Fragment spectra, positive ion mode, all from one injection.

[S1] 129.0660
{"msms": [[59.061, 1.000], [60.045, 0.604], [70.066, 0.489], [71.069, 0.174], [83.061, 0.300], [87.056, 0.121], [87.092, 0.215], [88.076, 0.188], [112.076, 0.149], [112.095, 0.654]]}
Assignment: Composition C5H9N2O2+; not identified further. RT 10.5 min.
Annotated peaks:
- 59.061 C2H7N2+ (C3H2O2 lost)
- 60.045 C2H6NO+ (C3H3NO lost)
- 70.066 C4H8N+ (CHNO2 lost)
- 83.061 C4H7N2+ (CH2O2 lost)
- 87.056 C3H7N2O+ (C2H2O lost)

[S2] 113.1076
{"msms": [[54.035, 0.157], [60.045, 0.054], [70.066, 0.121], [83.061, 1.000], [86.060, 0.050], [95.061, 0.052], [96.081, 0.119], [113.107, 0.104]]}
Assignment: Likely formula C6H12N2 ([M+H]+, ion C6H13N2+). RT 10.6 min.
Annotated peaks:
- 54.035 C3H4N+ (C3H9N lost)
- 70.066 C4H8N+ (C2H5N lost)
- 83.061 C4H7N2+ (C2H6 lost)
- 96.081 C6H10N+ (NH3 lost)
- 113.107 precursor

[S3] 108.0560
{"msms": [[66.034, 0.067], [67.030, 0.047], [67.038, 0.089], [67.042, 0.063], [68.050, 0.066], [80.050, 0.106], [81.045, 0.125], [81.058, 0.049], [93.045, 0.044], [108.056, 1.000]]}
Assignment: Composition C5H6N3+; not identified further. RT 10.6 min.
Annotated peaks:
- 66.034 C4H4N+ (CH2N2 lost)
- 67.030 C3H3N2+ (C2H3N lost)
- 68.050 C4H6N+ (CN2 lost)
- 81.045 C4H5N2+ (HCN lost)
- 108.056 precursor

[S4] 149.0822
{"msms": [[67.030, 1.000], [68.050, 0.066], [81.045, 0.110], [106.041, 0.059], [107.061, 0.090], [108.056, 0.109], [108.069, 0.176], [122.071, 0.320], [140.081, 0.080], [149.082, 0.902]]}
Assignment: Composition C7H9N4+; not identified further. RT 10.6 min.
Annotated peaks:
- 67.030 C3H3N2+ (C4H6N2 lost)
- 68.050 C4H6N+ (C3H3N3 lost)
- 81.045 C4H5N2+ (C3H4N2 lost)
- 106.041 C5H4N3+ (C2H5N lost)
- 107.061 C6H7N2+ (CH2N2 lost)
- 108.056 C5H6N3+ (C2H3N lost)
- 108.069 C6H8N2+•
- 122.071 C6H8N3+ (HCN lost)
- 149.082 precursor

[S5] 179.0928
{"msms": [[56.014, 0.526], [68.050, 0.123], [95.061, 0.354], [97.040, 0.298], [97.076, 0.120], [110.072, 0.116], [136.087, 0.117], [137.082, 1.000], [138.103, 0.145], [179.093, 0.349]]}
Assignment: Composition C8H11N4O+; not identified further. RT 10.7 min.
Annotated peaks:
- 56.014 C2H2NO+ (C6H9N3 lost)
- 68.050 C4H6N+ (C4H5N3O lost)
- 95.061 C5H7N2+ (C3H4N2O lost)
- 97.040 C4H5N2O+ (C4H6N2 lost)
- 97.076 C5H9N2+ (C3H2N2O lost)
- 110.072 C5H8N3+ (C3H3NO lost)
- 136.087 C7H10N3+ (HNCO lost)
- 137.082 C6H9N4+ (C2H2O lost)
- 179.093 precursor

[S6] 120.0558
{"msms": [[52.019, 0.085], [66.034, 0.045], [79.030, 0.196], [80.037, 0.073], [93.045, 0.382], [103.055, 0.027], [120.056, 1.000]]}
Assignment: Composition C6H6N3+; not identified further. RT 10.8 min.
Annotated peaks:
- 52.019 C3H2N+ (C3H4N2 lost)
- 66.034 C4H4N+ (C2H2N2 lost)
- 79.030 C4H3N2+ (C2H3N lost)
- 80.037 C4H4N2+•
- 93.045 C5H5N2+ (HCN lost)
- 120.056 precursor

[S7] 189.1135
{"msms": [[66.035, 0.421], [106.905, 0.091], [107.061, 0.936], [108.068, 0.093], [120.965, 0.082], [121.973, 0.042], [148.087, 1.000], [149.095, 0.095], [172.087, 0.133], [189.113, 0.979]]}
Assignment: Composition C10H13N4+; not identified further. RT 10.8 min.
Annotated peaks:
- 66.035 C4H4N+ (C6H9N3 lost)
- 107.061 C6H7N2+ (C4H6N2 lost)
- 148.087 C8H10N3+ (C2H3N lost)
- 172.087 C10H10N3+ (NH3 lost)
- 189.113 precursor

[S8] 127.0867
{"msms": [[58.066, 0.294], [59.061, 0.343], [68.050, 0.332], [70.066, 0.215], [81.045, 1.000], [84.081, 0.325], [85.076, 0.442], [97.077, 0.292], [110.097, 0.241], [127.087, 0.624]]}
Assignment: Composition C6H11N2O+; not identified further. RT 10.8 min.
Annotated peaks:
- 58.066 C3H8N+ (C3H3NO lost)
- 59.061 C2H7N2+ (C4H4O lost)
- 68.050 C4H6N+ (C2H5NO lost)
- 70.066 C4H8N+ (C2H3NO lost)
- 81.045 C4H5N2+ (C2H6O lost)
- 84.081 C5H10N+ (HNCO lost)
- 85.076 C4H9N2+ (C2H2O lost)
- 97.077 C5H9N2+ (CH2O lost)
- 127.087 precursor

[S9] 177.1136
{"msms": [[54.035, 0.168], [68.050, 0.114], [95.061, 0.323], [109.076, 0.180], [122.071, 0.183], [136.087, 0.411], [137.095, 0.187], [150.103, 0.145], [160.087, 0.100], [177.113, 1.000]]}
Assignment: Composition C9H13N4+; not identified further. RT 10.9 min.
Annotated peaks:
- 54.035 C3H4N+ (C6H9N3 lost)
- 68.050 C4H6N+ (C5H7N3 lost)
- 95.061 C5H7N2+ (C4H6N2 lost)
- 109.076 C6H9N2+ (C3H4N2 lost)
- 122.071 C6H8N3+ (C3H5N lost)
- 136.087 C7H10N3+ (C2H3N lost)
- 137.095 C7H11N3+•
- 150.103 C8H12N3+ (HCN lost)
- 160.087 C9H10N3+ (NH3 lost)
- 177.113 precursor

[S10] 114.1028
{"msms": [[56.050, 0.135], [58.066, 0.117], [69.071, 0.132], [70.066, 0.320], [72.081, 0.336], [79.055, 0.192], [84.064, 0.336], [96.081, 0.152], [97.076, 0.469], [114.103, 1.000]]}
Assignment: Composition C5H12N3+; not identified further. RT 10.9 min.
Annotated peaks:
- 56.050 C3H6N+ (C2H6N2 lost)
- 58.066 C3H8N+ (C2H4N2 lost)
- 70.066 C4H8N+ (CH4N2 lost)
- 72.081 C4H10N+ (CH2N2 lost)
- 97.076 C5H9N2+ (NH3 lost)
- 114.103 precursor

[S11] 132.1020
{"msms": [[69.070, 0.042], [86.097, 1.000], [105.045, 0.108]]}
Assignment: Likely formula C6H13NO2 ([M+H]+, ion C6H14NO2+). RT 10.9 min.
Possible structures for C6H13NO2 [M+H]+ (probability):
- Leucine, CC(C)CC(N)C(=O)O 38%
- Norleucine, CCCCC(N)C(=O)O 13%
- Isoleucine, CCC(C)C(N)C(=O)O 4%
- other 45%
Annotated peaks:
- 69.070 C5H9+ (CH5NO2 lost)
- 86.097 C5H12N+ (CH2O2 lost)

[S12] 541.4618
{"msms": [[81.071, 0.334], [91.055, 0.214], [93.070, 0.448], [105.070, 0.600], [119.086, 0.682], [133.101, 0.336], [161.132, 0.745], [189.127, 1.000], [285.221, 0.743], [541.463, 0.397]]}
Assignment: Ion formula probably C36H61O3+. RT 11.0 min.
Annotated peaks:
- 81.071 C6H9+
- 91.055 C7H7+
- 93.070 C7H9+
- 105.070 C8H9+
- 119.086 C9H11+
- 133.101 C10H13+
- 161.132 C12H17+
- 189.127 C13H17O+
- 285.221 C20H29O+
- 541.463 precursor

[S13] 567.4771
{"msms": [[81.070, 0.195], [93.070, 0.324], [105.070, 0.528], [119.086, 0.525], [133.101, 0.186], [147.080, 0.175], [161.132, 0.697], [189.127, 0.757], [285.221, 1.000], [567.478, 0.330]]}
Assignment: Ion formula probably C38H63O3+. RT 11.0 min.
Annotated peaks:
- 81.070 C6H9+
- 93.070 C7H9+
- 105.070 C8H9+
- 119.086 C9H11+
- 133.101 C10H13+
- 147.080 C10H11O+
- 161.132 C12H17+
- 189.127 C13H17O+
- 285.221 C20H29O+
- 567.478 precursor

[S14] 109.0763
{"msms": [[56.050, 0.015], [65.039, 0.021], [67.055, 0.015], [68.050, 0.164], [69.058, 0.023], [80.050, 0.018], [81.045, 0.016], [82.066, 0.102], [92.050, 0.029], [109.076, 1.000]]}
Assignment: Composition C6H9N2+; not identified further. Likely class: Organonitrogen compounds. RT 11.0 min.
Annotated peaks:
- 56.050 C3H6N+ (C3H3N lost)
- 65.039 C5H5+ (CH4N2 lost)
- 67.055 C5H7+ (CH2N2 lost)
- 68.050 C4H6N+ (C2H3N lost)
- 80.050 C5H6N+ (CH3N lost)
- 81.045 C4H5N2+ (C2H4 lost)
- 82.066 C5H8N+ (HCN lost)
- 92.050 C6H6N+ (NH3 lost)
- 109.076 precursor

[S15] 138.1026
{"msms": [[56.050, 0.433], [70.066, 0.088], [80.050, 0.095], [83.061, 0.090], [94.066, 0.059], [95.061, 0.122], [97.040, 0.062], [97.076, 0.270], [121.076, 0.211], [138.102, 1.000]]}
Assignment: Composition C7H12N3+; not identified further. RT 11.2 min.
Annotated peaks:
- 56.050 C3H6N+ (C4H6N2 lost)
- 70.066 C4H8N+ (C3H4N2 lost)
- 80.050 C5H6N+ (C2H6N2 lost)
- 83.061 C4H7N2+ (C3H5N lost)
- 94.066 C6H8N+ (CH4N2 lost)
- 95.061 C5H7N2+ (C2H5N lost)
- 97.076 C5H9N2+ (C2H3N lost)
- 121.076 C7H9N2+ (NH3 lost)
- 138.102 precursor

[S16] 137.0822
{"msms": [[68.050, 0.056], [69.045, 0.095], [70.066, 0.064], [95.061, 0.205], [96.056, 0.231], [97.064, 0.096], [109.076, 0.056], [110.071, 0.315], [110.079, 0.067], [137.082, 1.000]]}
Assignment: Composition C6H9N4+; not identified further. RT 11.2 min.
Annotated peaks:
- 68.050 C4H6N+ (C2H3N3 lost)
- 69.045 C3H5N2+ (C3H4N2 lost)
- 70.066 C4H8N+ (C2HN3 lost)
- 95.061 C5H7N2+ (CH2N2 lost)
- 96.056 C4H6N3+ (C2H3N lost)
- 110.071 C5H8N3+ (HCN lost)
- 137.082 precursor

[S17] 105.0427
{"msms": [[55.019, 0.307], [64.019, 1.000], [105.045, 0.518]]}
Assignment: Composition C6H5N2+; not identified further. RT 11.2 min.
Annotated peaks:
- 64.019 C4H2N+ (C2H3N lost)
- 105.045 precursor

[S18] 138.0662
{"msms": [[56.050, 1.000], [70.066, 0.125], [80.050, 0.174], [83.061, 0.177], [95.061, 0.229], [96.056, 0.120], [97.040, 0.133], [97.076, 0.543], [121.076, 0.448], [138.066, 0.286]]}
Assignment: Composition C6H8N3O+; not identified further. RT 11.2 min.
Annotated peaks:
- 56.050 C3H6N+ (C3H2N2O lost)
- 70.066 C4H8N+ (C2N2O lost)
- 80.050 C5H6N+ (CH2N2O lost)
- 83.061 C4H7N2+ (C2HNO lost)
- 95.061 C5H7N2+ (HNCO lost)
- 96.056 C4H6N3+ (C2H2O lost)
- 97.040 C4H5N2O+ (C2H3N lost)
- 138.066 precursor

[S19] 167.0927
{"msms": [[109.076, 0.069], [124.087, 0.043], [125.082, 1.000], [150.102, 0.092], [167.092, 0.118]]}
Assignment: Likely formula C7H10N4O ([M+H]+, ion C7H11N4O+). RT 11.3 min.
Possible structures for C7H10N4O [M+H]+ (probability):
- CC(=O)Nc1nc(C)nc(C)n1 (in silico) 6%
- CC(=O)Nc1nnc(C)c(C)n1 (in silico) 5%
- N-[6-(methylamino)pyrimidin-4-yl]acetamide, CNc1cc(NC(C)=O)ncn1 4%
- other 85%
Annotated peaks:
- 109.076 C6H9N2+ (CH2N2O lost)
- 124.087 C6H10N3+ (HNCO lost)
- 125.082 C5H9N4+ (C2H2O lost)
- 167.092 precursor

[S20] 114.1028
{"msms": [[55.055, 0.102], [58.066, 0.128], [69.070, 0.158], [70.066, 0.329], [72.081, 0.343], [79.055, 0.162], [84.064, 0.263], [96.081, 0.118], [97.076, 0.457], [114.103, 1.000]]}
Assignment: Composition C5H12N3+; not identified further. RT 11.3 min.
Annotated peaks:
- 55.055 C4H7+ (CH5N3 lost)
- 58.066 C3H8N+ (C2H4N2 lost)
- 70.066 C4H8N+ (CH4N2 lost)
- 72.081 C4H10N+ (CH2N2 lost)
- 97.076 C5H9N2+ (NH3 lost)
- 114.103 precursor

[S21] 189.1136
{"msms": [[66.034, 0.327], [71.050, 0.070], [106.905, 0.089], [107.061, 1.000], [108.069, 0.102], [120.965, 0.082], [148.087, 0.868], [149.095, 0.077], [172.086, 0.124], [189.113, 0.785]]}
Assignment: Composition C10H13N4+; not identified further. RT 11.3 min.
Annotated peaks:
- 66.034 C4H4N+ (C6H9N3 lost)
- 107.061 C6H7N2+ (C4H6N2 lost)
- 108.069 C6H8N2+•
- 148.087 C8H10N3+ (C2H3N lost)
- 172.086 C10H10N3+ (NH3 lost)
- 189.113 precursor

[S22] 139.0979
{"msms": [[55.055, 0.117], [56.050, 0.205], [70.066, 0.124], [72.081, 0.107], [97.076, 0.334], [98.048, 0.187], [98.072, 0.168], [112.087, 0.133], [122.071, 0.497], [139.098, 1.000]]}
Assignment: Composition C6H11N4+; not identified further. RT 11.3 min.
Annotated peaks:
- 55.055 C4H7+ (C2H4N4 lost)
- 56.050 C3H6N+ (C3H5N3 lost)
- 70.066 C4H8N+ (C2H3N3 lost)
- 72.081 C4H10N+ (C2HN3 lost)
- 97.076 C5H9N2+ (CH2N2 lost)
- 98.072 C4H8N3+ (C2H3N lost)
- 112.087 C5H10N3+ (HCN lost)
- 122.071 C6H8N3+ (NH3 lost)
- 139.098 precursor

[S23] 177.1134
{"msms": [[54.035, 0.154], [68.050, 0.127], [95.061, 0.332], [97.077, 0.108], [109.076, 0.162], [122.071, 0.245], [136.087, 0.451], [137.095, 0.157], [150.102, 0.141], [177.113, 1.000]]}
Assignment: Composition C9H13N4+; not identified further. RT 11.4 min.
Annotated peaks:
- 54.035 C3H4N+ (C6H9N3 lost)
- 68.050 C4H6N+ (C5H7N3 lost)
- 95.061 C5H7N2+ (C4H6N2 lost)
- 97.077 C5H9N2+ (C4H4N2 lost)
- 109.076 C6H9N2+ (C3H4N2 lost)
- 122.071 C6H8N3+ (C3H5N lost)
- 136.087 C7H10N3+ (C2H3N lost)
- 137.095 C7H11N3+•
- 150.102 C8H12N3+ (HCN lost)
- 177.113 precursor

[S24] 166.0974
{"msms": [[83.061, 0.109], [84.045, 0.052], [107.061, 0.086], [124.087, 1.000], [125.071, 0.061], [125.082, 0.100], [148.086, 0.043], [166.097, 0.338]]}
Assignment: Likely formula C8H11N3O ([M+H]+, ion C8H12N3O+). RT 11.4 min.
Possible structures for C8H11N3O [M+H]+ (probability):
- N-(2,5-dimethylpyrimidin-4-yl)acetamide, CC(=O)Nc1nc(C)ncc1C (in silico) 9%
- CC(=O)Nc1cnc(C)nc1C (in silico) 4%
- CC(=O)Nc1nc(C)cnc1C (in silico) 4%
- other 83%
Annotated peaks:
- 83.061 C4H7N2+ (C4H5NO lost)
- 84.045 C4H6NO+ (C4H6N2 lost)
- 107.061 C6H7N2+ (C2H5NO lost)
- 124.087 C6H10N3+ (C2H2O lost)
- 125.071 C6H9N2O+ (C2H3N lost)
- 148.086 C8H10N3+ (H2O lost)
- 166.097 precursor

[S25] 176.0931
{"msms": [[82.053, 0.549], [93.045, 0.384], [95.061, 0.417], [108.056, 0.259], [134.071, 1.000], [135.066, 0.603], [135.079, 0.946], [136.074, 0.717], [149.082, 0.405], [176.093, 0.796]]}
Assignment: Composition C8H10N5+; not identified further. RT 11.5 min.
Annotated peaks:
- 93.045 C5H5N2+ (C3H5N3 lost)
- 95.061 C5H7N2+ (C3H3N3 lost)
- 108.056 C5H6N3+ (C3H4N2 lost)
- 134.071 C7H8N3+ (CH2N2 lost)
- 135.066 C6H7N4+ (C2H3N lost)
- 135.079 C7H9N3+•
- 136.074 C6H8N4+•
- 149.082 C7H9N4+ (HCN lost)
- 176.093 precursor

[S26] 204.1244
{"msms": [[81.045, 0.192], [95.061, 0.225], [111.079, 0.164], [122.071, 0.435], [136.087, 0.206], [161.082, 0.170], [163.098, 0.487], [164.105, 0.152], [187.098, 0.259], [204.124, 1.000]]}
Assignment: Composition C10H14N5+; not identified further. RT 11.5 min.
Annotated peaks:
- 81.045 C4H5N2+ (C6H9N3 lost)
- 95.061 C5H7N2+ (C5H7N3 lost)
- 122.071 C6H8N3+ (C4H6N2 lost)
- 136.087 C7H10N3+ (C3H4N2 lost)
- 161.082 C8H9N4+ (C2H5N lost)
- 163.098 C8H11N4+ (C2H3N lost)
- 164.105 C8H12N4+•
- 187.098 C10H11N4+ (NH3 lost)
- 204.124 precursor

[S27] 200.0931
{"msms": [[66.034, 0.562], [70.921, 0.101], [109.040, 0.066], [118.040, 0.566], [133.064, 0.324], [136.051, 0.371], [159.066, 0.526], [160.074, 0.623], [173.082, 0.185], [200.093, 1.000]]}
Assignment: Composition C10H10N5+; not identified further. RT 11.7 min.
Annotated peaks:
- 66.034 C4H4N+ (C6H6N4 lost)
- 118.040 C6H4N3+ (C4H6N2 lost)
- 133.064 C7H7N3+•
- 159.066 C8H7N4+ (C2H3N lost)
- 160.074 C8H8N4+•
- 173.082 C9H9N4+ (HCN lost)
- 200.093 precursor

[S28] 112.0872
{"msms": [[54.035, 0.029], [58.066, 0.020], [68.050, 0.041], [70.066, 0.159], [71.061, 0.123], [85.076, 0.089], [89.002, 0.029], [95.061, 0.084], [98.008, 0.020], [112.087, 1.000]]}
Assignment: Composition C5H10N3+; not identified further. RT 11.8 min.
Annotated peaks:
- 54.035 C3H4N+ (C2H6N2 lost)
- 58.066 C3H8N+ (C2H2N2 lost)
- 68.050 C4H6N+ (CH4N2 lost)
- 70.066 C4H8N+ (CH2N2 lost)
- 71.061 C3H7N2+ (C2H3N lost)
- 85.076 C4H9N2+ (HCN lost)
- 95.061 C5H7N2+ (NH3 lost)
- 112.087 precursor

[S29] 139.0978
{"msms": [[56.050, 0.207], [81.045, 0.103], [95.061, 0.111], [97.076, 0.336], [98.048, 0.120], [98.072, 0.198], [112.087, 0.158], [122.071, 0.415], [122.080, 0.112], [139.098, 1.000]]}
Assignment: Composition C6H11N4+; not identified further. RT 11.8 min.
Annotated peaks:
- 56.050 C3H6N+ (C3H5N3 lost)
- 81.045 C4H5N2+ (C2H6N2 lost)
- 95.061 C5H7N2+ (CH4N2 lost)
- 97.076 C5H9N2+ (CH2N2 lost)
- 98.072 C4H8N3+ (C2H3N lost)
- 112.087 C5H10N3+ (HCN lost)
- 122.071 C6H8N3+ (NH3 lost)
- 139.098 precursor

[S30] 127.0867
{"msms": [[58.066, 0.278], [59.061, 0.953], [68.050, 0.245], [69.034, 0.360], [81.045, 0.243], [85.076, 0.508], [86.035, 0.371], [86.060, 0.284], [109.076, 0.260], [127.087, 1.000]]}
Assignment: Likely formula C6H10N2O ([M+H]+, ion C6H11N2O+). RT 12.1 min.
Possible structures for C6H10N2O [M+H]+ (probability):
- CC=CC(=O)NC(C)=N (in silico) 8%
- 2,6-dimethyl-4,5-dihydropyrimidin-4-ol, CC1=NC(C)=NC(O)C1 6%
- 2-methyl-1,4,5,6-tetrahydro-1,3-diazepin-7-one, CC1=NCCCC(=O)N1 5%
- N-(methyliminomethyl)but-2-enamide, CC=CC(=O)NC=NC 5%
- other 76%
Annotated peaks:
- 58.066 C3H8N+ (C3H3NO lost)
- 59.061 C2H7N2+ (C4H4O lost)
- 68.050 C4H6N+ (C2H5NO lost)
- 69.034 C4H5O+ (C2H6N2 lost)
- 81.045 C4H5N2+ (C2H6O lost)
- 85.076 C4H9N2+ (C2H2O lost)
- 86.060 C4H8NO+ (C2H3N lost)
- 109.076 C6H9N2+ (H2O lost)
- 127.087 precursor

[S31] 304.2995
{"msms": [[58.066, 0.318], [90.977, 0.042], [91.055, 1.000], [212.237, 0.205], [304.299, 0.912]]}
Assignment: Benzododecinium, CCCCCCCCCCCC[N+](C)(C)Cc1ccccc1 or a close isomer (C21H38N, [M]+). RT 12.1 min.
Possible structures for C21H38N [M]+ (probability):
- Benzododecinium, CCCCCCCCCCCC[N+](C)(C)Cc1ccccc1 48%
- other 52%
Annotated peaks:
- 58.066 C3H8N+
- 91.055 C7H7+
- 212.237 C14H30N+ (C7H8 lost)
- 304.299 precursor

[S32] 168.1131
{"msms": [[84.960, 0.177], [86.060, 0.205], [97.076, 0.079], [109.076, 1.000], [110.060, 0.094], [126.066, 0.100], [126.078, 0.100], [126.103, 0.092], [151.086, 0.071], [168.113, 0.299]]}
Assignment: Composition C8H14N3O+; not identified further. RT 12.1 min.
Annotated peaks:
- 86.060 C4H8NO+ (C4H6N2 lost)
- 97.076 C5H9N2+ (C3H5NO lost)
- 109.076 C6H9N2+ (C2H5NO lost)
- 110.060 C6H8NO+ (C2H6N2 lost)
- 126.066 C5H8N3O+ (C3H6 lost)
- 126.103 C6H12N3+ (C2H2O lost)
- 151.086 C8H11N2O+ (NH3 lost)
- 168.113 precursor

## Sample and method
Acquired on: Q Exactive Plus
Preparation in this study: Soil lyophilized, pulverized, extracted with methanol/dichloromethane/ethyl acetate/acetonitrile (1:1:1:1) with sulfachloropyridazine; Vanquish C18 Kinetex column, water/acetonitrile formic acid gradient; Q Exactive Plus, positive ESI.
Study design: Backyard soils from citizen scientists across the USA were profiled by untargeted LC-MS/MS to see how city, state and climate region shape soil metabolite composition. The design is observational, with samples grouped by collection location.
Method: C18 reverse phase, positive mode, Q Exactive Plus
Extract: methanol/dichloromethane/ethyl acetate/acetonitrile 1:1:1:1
State: OK
Setting: city: Norman
Material: backyard soil
Data set: Universtiy of Oklahoma USA soils 2019
Accession: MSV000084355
